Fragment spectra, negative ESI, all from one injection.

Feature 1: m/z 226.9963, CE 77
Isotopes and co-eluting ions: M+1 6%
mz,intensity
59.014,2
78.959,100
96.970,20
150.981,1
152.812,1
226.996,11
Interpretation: C5H8O8P-; most likely C5H9O8P as [M-H]-. No structure assigned. (p = 0.99). Elutes at 444 s.
Assigned peaks: 226.996 C5H8O8P- (precursor) | 96.970 H2O4P- | 78.959 O3P-

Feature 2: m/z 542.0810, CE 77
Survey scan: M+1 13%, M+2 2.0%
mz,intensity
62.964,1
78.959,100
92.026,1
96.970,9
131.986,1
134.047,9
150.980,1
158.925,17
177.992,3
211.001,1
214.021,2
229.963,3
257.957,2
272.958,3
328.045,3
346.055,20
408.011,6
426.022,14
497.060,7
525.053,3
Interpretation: C14H22N7O12P2-; most likely C14H23N7O12P2 as [M-H]-. No structure assigned. (p = 0.91). Elutes at 445 s.
Assigned peaks: 497.060 C13H19N6O11P2- loss of CH3NO | 408.011 C10H12N5O9P2- | 134.047 C5H4N5- | 96.970 H2O4P- | 78.959 O3P-

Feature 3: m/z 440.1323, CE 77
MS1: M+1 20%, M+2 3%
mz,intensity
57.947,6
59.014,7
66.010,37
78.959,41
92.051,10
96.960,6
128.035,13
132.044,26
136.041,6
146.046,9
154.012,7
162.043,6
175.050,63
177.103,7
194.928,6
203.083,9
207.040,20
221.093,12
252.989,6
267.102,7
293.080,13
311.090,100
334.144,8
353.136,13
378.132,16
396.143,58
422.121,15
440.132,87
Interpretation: C19H19N7O6, [M-H]-: folic acid or an isomer (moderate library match). Nc1nc(=O)c2nc(CNc3ccc(C(=O)NC(CCC(=O)O)C(=O)O)cc3)cnc2[nH]1. Elutes at 454 s.
Assigned peaks: 440.132 C19H18N7O6- (precursor) | 422.121 C19H16N7O5- loss of H2O | 396.143 C18H18N7O4- loss of CO2 | 378.132 C18H16N7O3- loss of CH2O3 | 353.136 C17H17N6O3- loss of C2HNO3 | 311.090 C14H11N6O3- | 293.080 C14H9N6O2- | 221.093 C11H13N2O3- | 207.040 C9H7N2O4- | 203.083 C11H11N2O2- | 177.103 C10H13N2O- | 175.050 C7H5N5O-• | 162.043 C6H4N5O- | 146.046 C5H8NO4- | 136.041 C7H6NO2- | 132.044 C6H4N4-• | 128.035 C5H6NO3-

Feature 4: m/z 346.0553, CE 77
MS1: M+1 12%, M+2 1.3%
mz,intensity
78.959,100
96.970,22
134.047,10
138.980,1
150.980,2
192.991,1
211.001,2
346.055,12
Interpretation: adenosine 5'-monophosphate, C10H14N5O7P, [M-H]-, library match (level 2). SMILES Nc1ncnc2c1ncn2C1OC(COP(=O)(O)O)C(O)C1O Ambiguous: 3'-AMP (Nc1ncnc2c1ncn2C1OC(CO)C(OP(=O)(O)O)C1O) fits too. Elutes at 457 s.
Assigned peaks: 346.055 C10H13N5O7P- (precursor) | 211.001 C5H8O7P- | 192.991 C5H6O6P- | 150.980 C3H4O5P- | 138.980 C2H4O5P- | 134.047 C5H4N5- | 96.970 H2O4P- | 78.959 O3P-

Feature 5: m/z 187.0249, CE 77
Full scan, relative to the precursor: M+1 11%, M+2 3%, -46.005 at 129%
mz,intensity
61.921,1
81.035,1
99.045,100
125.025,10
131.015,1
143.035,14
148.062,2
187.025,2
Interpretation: Composition C7H7O6-; not identified further. (p = 1.00). Elutes at 460 s.
Assigned peaks: 187.025 C7H7O6- (precursor) | 143.035 C6H7O4- loss of CO2 | 125.025 C6H5O3- loss of CH2O3 | 99.045 C5H7O2- loss of C2O4

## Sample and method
Organism or sample type: Mus musculus
MS platform: Thermo orbitrap exploris 240
Treatment: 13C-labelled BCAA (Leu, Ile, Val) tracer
Time: 6 h
Material: differentiated brown adipocytes
Genotype: control (empty vector)
Run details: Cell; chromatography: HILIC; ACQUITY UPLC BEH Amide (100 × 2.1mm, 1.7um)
Study: 13C BCAA tracing in differentiated brown adipocyte
Accession: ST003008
